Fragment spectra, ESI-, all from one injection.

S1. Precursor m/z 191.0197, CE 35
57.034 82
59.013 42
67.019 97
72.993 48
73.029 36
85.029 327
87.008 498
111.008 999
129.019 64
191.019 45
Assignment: C6H8O7, seen as [M-H]-. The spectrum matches Citric acid, O=C(O)CC(O)(CC(=O)O)C(=O)O (MSI level 2). Compound class: Carboxylic acids and derivatives. Eluted at 380 s.
Peak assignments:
57.034 = C3H5O-
59.013 = C2H3O2- acetate or sugar cross-ring ion
67.019 = C4H3O-
85.029 = C4H5O2-
87.008 = C3H3O3-
111.008 = C5H3O3- loss of CH4O4
129.019 = C5H5O4- loss of CH2O3
191.019 = precursor

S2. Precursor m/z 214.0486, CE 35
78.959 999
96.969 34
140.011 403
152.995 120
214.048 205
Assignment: Ion formula C5H13NO6P-; adduct and structure open. Class: Glycerophospholipids. Confidence 1.00. Eluted at 383 s.
Peak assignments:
78.959 = O3P-
140.011 = C2H7NO4P- loss of C3H6O2
152.995 = C3H6O5P- loss of C2H7NO
214.048 = precursor

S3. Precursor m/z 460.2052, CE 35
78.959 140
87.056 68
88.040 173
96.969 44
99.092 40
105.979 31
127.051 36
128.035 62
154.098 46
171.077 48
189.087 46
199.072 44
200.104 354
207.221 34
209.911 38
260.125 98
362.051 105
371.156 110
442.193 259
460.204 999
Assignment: Likely formula C18H31N5O9 ([M-H]-, ion C18H30N5O9-). Class: Carboxylic acids and derivatives. Confidence 0.96. Eluted at 386 s.
Ranked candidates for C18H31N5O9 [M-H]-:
Ala-gamma-Glu-meso-Dap-Ala, CC(N)C(=O)NC(CCC(=O)NC(CCCC(N)C(=O)O)C(=O)NC(C)C(=O)O)C(=O)O, p=0.34
something else, p=0.66
Peak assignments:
87.056 = C3H7N2O-
88.040 = C3H6NO2-
99.092 = C5H11N2-
105.979 = CNO5-
127.051 = C5H7N2O2-
128.035 = C5H6NO3-
154.098 = C7H12N3O-
171.077 = C7H11N2O3-
189.087 = C7H13N2O4-
199.072 = C8H11N2O4-
200.104 = C8H14N3O3-
260.125 = C10H18N3O5-
371.156 = C15H23N4O7- loss of C3H7NO2
442.193 = C18H28N5O8- loss of H2O
460.204 = precursor

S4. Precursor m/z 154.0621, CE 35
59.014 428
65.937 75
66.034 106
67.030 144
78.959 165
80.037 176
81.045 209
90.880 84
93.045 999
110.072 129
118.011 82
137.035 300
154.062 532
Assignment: [M-H]- of C6H9N3O2. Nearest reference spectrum histidine, NC(Cc1cnc[nH]1)C(=O)O; the fit is partial, so an isomer is as likely. Compound class: Organic acids and derivatives > Carboxylic acids and derivatives. Eluted at 388 s.
Peak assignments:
66.034 = C4H4N- loss of C2H4N2O2
67.030 = C3H3N2- loss of C3H5NO2
80.037 = C4H4N2-•
81.045 = C4H5N2- loss of C2H3NO2
93.045 = C5H5N2- loss of CH3NO2
110.072 = C5H8N3- loss of CO2
137.035 = C6H5N2O2- loss of NH3
154.062 = precursor

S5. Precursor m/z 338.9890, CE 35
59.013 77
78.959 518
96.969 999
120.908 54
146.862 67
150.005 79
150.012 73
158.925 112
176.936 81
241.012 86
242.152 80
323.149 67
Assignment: Likely formula C6H14O12P2 ([M-H]-, ion C6H13O12P2-). Class: Organooxygen compounds. Confidence 0.97. Eluted at 391 s.
Ranked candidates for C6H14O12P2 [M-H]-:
Fosfructose, O=P(O)(O)OCC1OC(O)(COP(=O)(O)O)C(O)C1O, p=0.30
1,6-di-O-phosphono-fructose, O=C(COP(=O)(O)O)C(O)C(O)C(O)COP(=O)(O)O, p=0.14
Fructose 2,6-bisphosphate, O=P(O)(O)OCC1OC(CO)(OP(=O)(O)O)C(O)C1O, p=0.13
something else, p=0.43
Peak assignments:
59.013 = C2H3O2-
78.959 = O3P-
96.969 = H2O4P-
241.012 = C6H10O8P- loss of H3PO4

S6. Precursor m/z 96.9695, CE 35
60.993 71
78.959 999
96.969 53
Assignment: Ion formula H2O4P-; adduct and structure open. Possibly formed in the source. Confidence 0.96. Eluted at 400 s.
Peak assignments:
78.959 = O3P- loss of H2O
96.969 = precursor

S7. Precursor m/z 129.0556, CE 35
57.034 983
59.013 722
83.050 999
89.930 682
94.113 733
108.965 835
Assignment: Ion formula C6H9O3-; adduct and structure open. Confidence 0.98. Eluted at 424 s.
Peak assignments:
57.034 = C3H5O- loss of C3H4O2
59.013 = C2H3O2- loss of C4H6O
83.050 = C5H7O- loss of CH2O2

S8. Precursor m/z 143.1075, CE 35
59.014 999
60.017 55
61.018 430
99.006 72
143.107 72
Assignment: Likely formula C8H16O2 ([M-H]-, ion C8H15O2-). Confidence 0.91. Eluted at 440 s.
Ranked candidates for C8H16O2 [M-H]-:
Hexyl acetate, CCCCCCOC(C)=O, p=0.26
something else, p=0.74
Peak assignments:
59.014 = C2H3O2- loss of C6H12
143.107 = precursor

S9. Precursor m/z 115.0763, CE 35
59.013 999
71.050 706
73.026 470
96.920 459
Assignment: Ion formula C6H11O2-; adduct and structure open. Confidence 0.98. Eluted at 490 s.
Peak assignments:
59.013 = C2H3O2- loss of C4H8
71.050 = C4H7O- loss of C2H4O

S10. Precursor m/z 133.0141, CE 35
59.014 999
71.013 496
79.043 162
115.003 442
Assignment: Ion formula C4H5O5-; adduct and structure open. Confidence 1.00. Eluted at 534 s.
Peak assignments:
59.014 = C2H3O2- loss of C2H2O3
71.013 = C3H3O2- loss of CH2O3
115.003 = C4H3O4- loss of H2O

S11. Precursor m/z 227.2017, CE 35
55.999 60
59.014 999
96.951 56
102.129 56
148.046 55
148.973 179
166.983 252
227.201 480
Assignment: Likely formula C14H28O2 ([M-H]-, ion C14H27O2-). Class: Fatty Acyls. Confidence 0.93. Eluted at 541 s.
Ranked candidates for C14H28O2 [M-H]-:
Dodecyl acetate, CCCCCCCCCCCCOC(C)=O, p=0.11
Myristic acid, CCCCCCCCCCCCCC(=O)O, p=0.10
something else, p=0.79
Peak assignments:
59.014 = C2H3O2-
227.201 = precursor

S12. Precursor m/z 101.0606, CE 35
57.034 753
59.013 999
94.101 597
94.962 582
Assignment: Ion formula C5H9O2-; adduct and structure open. Confidence 0.91. Eluted at 625 s.
Peak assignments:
57.034 = C3H5O- loss of C2H4O
59.013 = C2H3O2- loss of C3H6

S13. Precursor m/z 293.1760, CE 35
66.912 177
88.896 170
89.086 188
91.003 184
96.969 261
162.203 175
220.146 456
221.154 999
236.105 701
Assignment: Ion formula C17H25O4-; adduct and structure open. Confidence 1.00. Eluted at 648 s.
Peak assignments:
91.003 = C2H3O4-
220.146 = C14H20O2-•
221.154 = C14H21O2- loss of C3H4O2
236.105 = C13H16O4-•

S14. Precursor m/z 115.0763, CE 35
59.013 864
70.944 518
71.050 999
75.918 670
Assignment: Ion formula C6H11O2-; adduct and structure open. Confidence 0.90. Eluted at 827 s.
Peak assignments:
59.013 = C2H3O2- loss of C4H8
71.050 = C4H7O- loss of C2H4O

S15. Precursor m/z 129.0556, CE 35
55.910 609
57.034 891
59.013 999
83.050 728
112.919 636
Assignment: Ion formula C6H9O3-; adduct and structure open. Confidence 1.00. Eluted at 918 s.
Peak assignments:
57.034 = C3H5O- loss of C3H4O2
59.013 = C2H3O2- loss of C4H6O
83.050 = C5H7O- loss of CH2O2

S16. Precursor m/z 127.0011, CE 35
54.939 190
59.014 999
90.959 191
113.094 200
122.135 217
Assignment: Ion formula C3H4NaO4-; adduct and structure open. This ion alone may not settle the call. Confidence 0.91. Eluted at 1108 s.
Peak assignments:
59.014 = C2H3O2- loss of CHNaO2

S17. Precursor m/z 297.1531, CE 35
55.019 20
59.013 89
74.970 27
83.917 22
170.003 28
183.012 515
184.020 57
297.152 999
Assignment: Likely formula C16H26O3S ([M-H]-, ion C16H25O3S-). Class: Benzene and substituted derivatives. Confidence 0.99. Eluted at 1160 s.
Ranked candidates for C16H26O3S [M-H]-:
4-decan-2-ylbenzenesulfonic acid, CCCCCCCCC(C)c1ccc(S(=O)(=O)O)cc1, p=0.09
4-decan-3-ylbenzenesulfonic acid, CCCCCCCC(CC)c1ccc(S(=O)(=O)O)cc1, p=0.06
something else, p=0.85
Peak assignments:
59.013 = C2H3O2-
183.012 = C8H7O3S-
184.020 = C8H8O3S-•
297.152 = precursor

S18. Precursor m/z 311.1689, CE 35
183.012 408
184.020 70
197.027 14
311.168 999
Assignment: Likely formula C17H28O3S ([M-H]-, ion C17H27O3S-). Class: Benzene and substituted derivatives. Confidence 0.99. Eluted at 1165 s.
Ranked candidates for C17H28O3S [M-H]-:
4-undecan-3-ylbenzenesulfonic acid, CCCCCCCCC(CC)c1ccc(S(=O)(=O)O)cc1, p=0.13
4-undecan-6-ylbenzenesulfonic acid, CCCCCC(CCCCC)c1ccc(S(=O)(=O)O)cc1, p=0.11
C11-LAS, CCCCCCC(CCCC)c1ccc(S(=O)(=O)O)cc1, p=0.07
4-undecan-2-ylbenzenesulfonic acid, CCCCCCCCCC(C)c1ccc(S(=O)(=O)O)cc1, p=0.07
something else, p=0.62
Peak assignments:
183.012 = C8H7O3S-
184.020 = C8H8O3S-•
311.168 = precursor

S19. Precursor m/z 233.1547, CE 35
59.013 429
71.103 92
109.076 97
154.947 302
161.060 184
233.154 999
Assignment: Ion formula C15H21O2-; adduct and structure open. Confidence 0.99. Eluted at 1339 s.
Peak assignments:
59.013 = C2H3O2-
161.060 = C10H9O2- loss of C5H12
233.154 = precursor

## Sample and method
Species: Vibrio cholerae
MS platform: Thermo Fusion Orbitrap
Material: bacterial cells
Method: hilic neg
Genotype: wild type
Strain: N16961 background
Sample metadata: sample source: Bacterial origin
Project: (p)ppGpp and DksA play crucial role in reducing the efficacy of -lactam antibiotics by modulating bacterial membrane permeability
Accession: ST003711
